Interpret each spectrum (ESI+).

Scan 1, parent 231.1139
115.055 (4), 116.061 (3), 117.061 (4), 118.065 (6, C8H8N+), 120.083 (2), 128.052 (3), 129.070 (3), 130.066 (18), 131.070 (2), 132.080 (3), 142.067 (4), 143.074 (57), 144.080 (18), 146.060 (14, C9H8NO+), 154.065 (12, C11H8N+), 155.070 (5), 156.081 (18, C11H10N+), 157.088 (13), 158.097 (100, C11H12N+), 159.100 (14), 167.074 (7), 168.082 (37, C12H10N+), 169.085 (11), 170.095 (4, C12H12N+), 188.073 (8), 196.074 (4, C13H10NO+), 214.088 (3), 215.092 (2)
Neutral formula C13H14N2O2 ([M+H]+); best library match Tetrahydroharman-3-carboxylic acid, SMILES CC1NC(C(=O)O)Cc2c1[nH]c1ccccc21. Compound class: Alkaloids and derivatives / Harmala alkaloids. Observed at 161 s.

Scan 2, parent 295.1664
95.060 (9, C5H7N2+), 97.077 (3), 101.060 (4, C5H9O2+), 107.063 (3), 118.068 (3), 120.082 (5), 121.076 (13, C7H9N2+), 123.093 (3), 133.076 (24, C8H9N2+), 134.079 (3), 136.077 (13), 149.106 (4, C9H13N2+), 151.123 (3), 152.082 (3), 159.090 (3), 162.042 (3), 177.103 (16), 179.084 (3), 179.116 (4), 195.113 (100, C10H15N2O2+), 196.117 (14), 197.129 (17, C10H17N2O2+), 208.121 (3), 233.130 (3), 249.159 (5, C14H21N2O2+), 277.156 (3), 293.186 (3), 295.166 (94, C15H23N2O4+ precursor)
Ion formula C15H23N2O4+; adduct and structure open. Observed at 153 s.

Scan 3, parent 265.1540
103.053 (12, C8H7+), 107.049 (5, C7H7O+), 118.084 (5), 120.081 (100, C8H10N+), 121.080 (6), 129.103 (4, C6H13N2O+), 130.068 (5), 146.068 (6), 147.055 (5, C8H7N2O+), 148.075 (10, C9H10NO+), 149.073 (4), 151.058 (4), 152.017 (4), 158.063 (5), 174.095 (6), 177.073 (5), 190.103 (5), 202.123 (5, C13H16NO+), 203.086 (4), 204.059 (4), 218.078 (4), 218.089 (5), 219.147 (4, C13H19N2O+), 231.077 (11), 246.101 (7), 248.088 (4), 248.129 (5, C14H18NO3+), 263.102 (4)
Likely formula C14H20N2O3 ([M+H]+, ion C14H21N2O3+). Class: Carboxylic acids and derivatives. Observed at 90 s.

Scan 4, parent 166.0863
91.055 (6, C7H7+ benzyl/tropylium), 93.071 (2, C7H9+ (*Cc1ccccc1)), 102.045 (5), 103.055 (82, C8H7+), 104.058 (11), 118.065 (3, C8H8N+), 119.072 (4), 120.081 (100, C8H10N+ phenylalanine immonium), 121.084 (13)
[M+H]+ of Phenylalanine (C9H11NO2); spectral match. NC(Cc1ccccc1)C(=O)O. Belongs to Organic acids and derivatives / Carboxylic acids and derivatives. Observed at 34 s.

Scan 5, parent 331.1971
143.051 (8), 149.064 (8), 165.095 (11), 169.105 (8), 173.062 (24), 175.079 (9), 183.083 (14), 187.079 (10), 191.111 (31), 197.100 (21), 197.138 (9), 200.086 (8, C13H11FN+), 203.110 (13), 205.126 (14), 215.111 (100), 216.115 (16), 217.126 (12), 225.131 (33), 226.136 (8), 229.126 (21), 242.136 (8), 243.142 (28), 244.147 (8), 267.180 (40), 271.137 (8), 285.190 (70), 286.194 (12), 331.193 (11)
Level 4: C20H24F2N2 | [M+H]+. Observed at 518 s.

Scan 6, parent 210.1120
96.048 (11), 103.051 (11), 107.051 (8), 110.060 (15, C6H8NO+), 116.049 (30, C8H6N+), 120.079 (12), 121.990 (7), 122.063 (12), 123.067 (9), 126.063 (11), 134.060 (17, C8H8NO+), 135.063 (10), 138.095 (7), 144.044 (100, C9H6NO+), 145.045 (30), 147.093 (11), 148.039 (36, C8H6NO2+), 149.043 (9), 149.072 (7), 162.054 (97, C9H8NO2+), 163.057 (26), 164.057 (9), 164.077 (12), 164.107 (11, C10H14NO+), 164.124 (8), 166.084 (7), 167.069 (9, C9H11O3+), 194.090 (16)
Ion formula C11H16NO3+; adduct and structure open. Observed at 63 s.

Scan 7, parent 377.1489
172.087 (18, C10H10N3+), 173.089 (3), 198.067 (7, C11H8N3O+), 200.083 (7), 216.078 (8), 233.164 (4), 243.089 (100), 244.090 (11), 245.094 (2), 261.123 (3), 316.134 (2), 359.137 (5), 377.150 (28)
Best structure, with high confidence: Riboflavin, Cc1cc2nc3c(=O)[nH]c(=O)nc-3n(CC(O)C(O)C(O)CO)c2cc1C (C17H20N4O6, [M+H]+). Class: Pteridines and derivatives. Observed at 195 s.
Possible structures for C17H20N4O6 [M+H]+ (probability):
Riboflavin, Cc1cc2nc3c(=O)[nH]c(=O)nc-3n(CC(O)C(O)C(O)CO)c2cc1C: 0.92
not listed: 0.08

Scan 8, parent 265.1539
94.065 (8, C6H8N+), 96.044 (7, C5H6NO+), 103.054 (25, C8H7+), 104.052 (9), 110.073 (17), 118.062 (7), 120.080 (100, C8H10N+), 121.083 (14), 130.074 (9), 136.079 (13), 142.100 (8), 146.080 (9, C6H12NO3+), 148.073 (12), 151.080 (9), 159.087 (8), 163.093 (9), 163.121 (9), 175.006 (8), 176.103 (7), 177.075 (7), 178.079 (9), 191.078 (7), 209.132 (7), 218.084 (8), 218.106 (8), 246.101 (9), 263.114 (8), 263.144 (11)
Likely formula C14H20N2O3 ([M+H]+, ion C14H21N2O3+). Observed at 84 s.

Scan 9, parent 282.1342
91.054 (3), 96.043 (3), 100.075 (7, C5H10NO+), 101.059 (5, C5H9O2+), 109.067 (4), 118.084 (4), 119.049 (8, C8H7O+), 119.091 (3), 120.056 (3), 121.065 (4), 123.045 (12, C7H7O2+), 124.051 (3), 129.105 (3), 137.059 (8, C8H9O2+), 138.063 (3), 140.078 (3), 165.055 (100, C9H9O3+), 166.056 (23), 181.099 (3), 183.112 (3), 188.033 (3), 194.085 (3), 195.111 (2), 202.093 (3), 210.113 (4), 210.131 (3), 262.107 (3), 263.128 (3)
Ion formula C14H20NO5+; adduct and structure open. Observed at 90 s.

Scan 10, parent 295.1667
95.063 (8), 97.077 (7), 101.060 (11, C5H9O2+), 106.065 (5, C7H8N+), 118.069 (5), 120.080 (16, C8H10N+), 121.075 (7, C7H9N2+), 129.103 (6, C6H13N2O+), 132.068 (4), 133.078 (24), 134.078 (3), 136.075 (13, C8H10NO+), 149.107 (4, C9H13N2+), 164.104 (3), 173.068 (4), 175.066 (3), 175.122 (3), 176.105 (4), 177.102 (15, C10H13N2O+), 179.088 (4), 195.114 (100, C10H15N2O2+), 196.117 (11), 197.128 (16, C10H17N2O2+), 207.116 (6), 247.147 (3), 250.161 (4), 277.152 (4), 295.167 (89, C15H23N2O4+ precursor)
Ion formula C15H23N2O4+; adduct and structure open. Observed at 154 s.

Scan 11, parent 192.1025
91.057 (6), 100.937 (6), 102.045 (6), 105.070 (8, C8H9+), 106.064 (10, C7H8N+), 107.049 (10, C7H7O+), 107.072 (9), 108.079 (20, C7H10N+), 120.081 (18, C8H10N+), 123.046 (7), 125.862 (6), 128.054 (7), 130.071 (6), 131.068 (6), 132.086 (6), 134.060 (39, C8H8NO+), 135.045 (18, C8H7O2+), 135.062 (14), 139.060 (7), 141.024 (6), 149.083 (24), 150.091 (45, C9H12NO+), 151.101 (17), 152.094 (7), 165.067 (7), 174.099 (6), 185.053 (6), 192.103 (100, C11H14NO2+ precursor)
Ion formula C11H14NO2+; adduct and structure open. Observed at 152 s.

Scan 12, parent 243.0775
115.054 (5, C9H7+), 140.054 (4), 140.070 (2), 141.055 (2), 142.066 (10, C10H8N+), 144.047 (2), 146.062 (2), 168.068 (3), 169.055 (2), 169.075 (9, C11H9N2+), 170.061 (36, C11H8NO+), 171.065 (5), 179.063 (6), 180.062 (6), 195.057 (2), 196.063 (2), 197.071 (100, C12H9N2O+), 198.073 (16), 215.082 (69, C12H11N2O2+), 216.084 (9), 225.069 (3), 243.078 (3, C13H11N2O3+ precursor)
Likely formula C13H10N2O3 ([M+H]+, ion C13H11N2O3+). Observed at 153 s.
Possible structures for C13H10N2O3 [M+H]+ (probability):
Cc1nc(C(=O)O)cc2c1[nH]c1ccc(O)cc12 (in silico): 0.08
5-(6-hydroxy-1H-indol-3-yl)-1H-pyrrole-2-carboxylic acid, O=C(O)c1ccc(-c2c[nH]c3cc(O)ccc23)[nH]1: 0.04
Cc1nc(C(=O)O)cc2c1[nH]c1cc(O)ccc12 (in silico): 0.03
5-(4-hydroxy-1H-indol-3-yl)-1H-pyrrole-2-carboxylic acid, O=C(O)c1ccc(-c2c[nH]c3cccc(O)c23)[nH]1: 0.03
not listed: 0.82

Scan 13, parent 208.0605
106.064 (3), 107.050 (2), 116.050 (10, C8H6N+), 117.055 (2), 134.060 (9, C8H8NO+), 144.045 (75, C9H6NO+), 145.047 (12), 148.039 (19, C8H6NO2+), 162.055 (100, C9H8NO2+), 163.057 (10), 164.065 (2)
Likely formula C10H9NO4 ([M+H]+, ion C10H10NO4+). Class: Indoles and derivatives. Observed at 52 s.
Possible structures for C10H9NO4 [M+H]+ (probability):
2-(7-hydroxy-2-oxo-1,3-dihydroindol-3-yl)acetic acid, O=C(O)CC1C(=O)Nc2c(O)cccc21: 0.14
2-(6-hydroxy-2-oxo-1,3-dihydroindol-3-yl)acetic acid, O=C(O)CC1C(=O)Nc2cc(O)ccc21: 0.05
2-(5-hydroxy-2-oxo-1,3-dihydroindol-3-yl)acetic acid, O=C(O)CC1C(=O)Nc2ccc(O)cc21 (in silico): 0.03
not listed: 0.78

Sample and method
Listed for the study as a whole: Homo sapiens, Rattus norvegicus
Mass spectrometer: maXis
Preparation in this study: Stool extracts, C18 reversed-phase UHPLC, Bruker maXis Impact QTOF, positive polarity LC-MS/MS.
Material: stool
Method: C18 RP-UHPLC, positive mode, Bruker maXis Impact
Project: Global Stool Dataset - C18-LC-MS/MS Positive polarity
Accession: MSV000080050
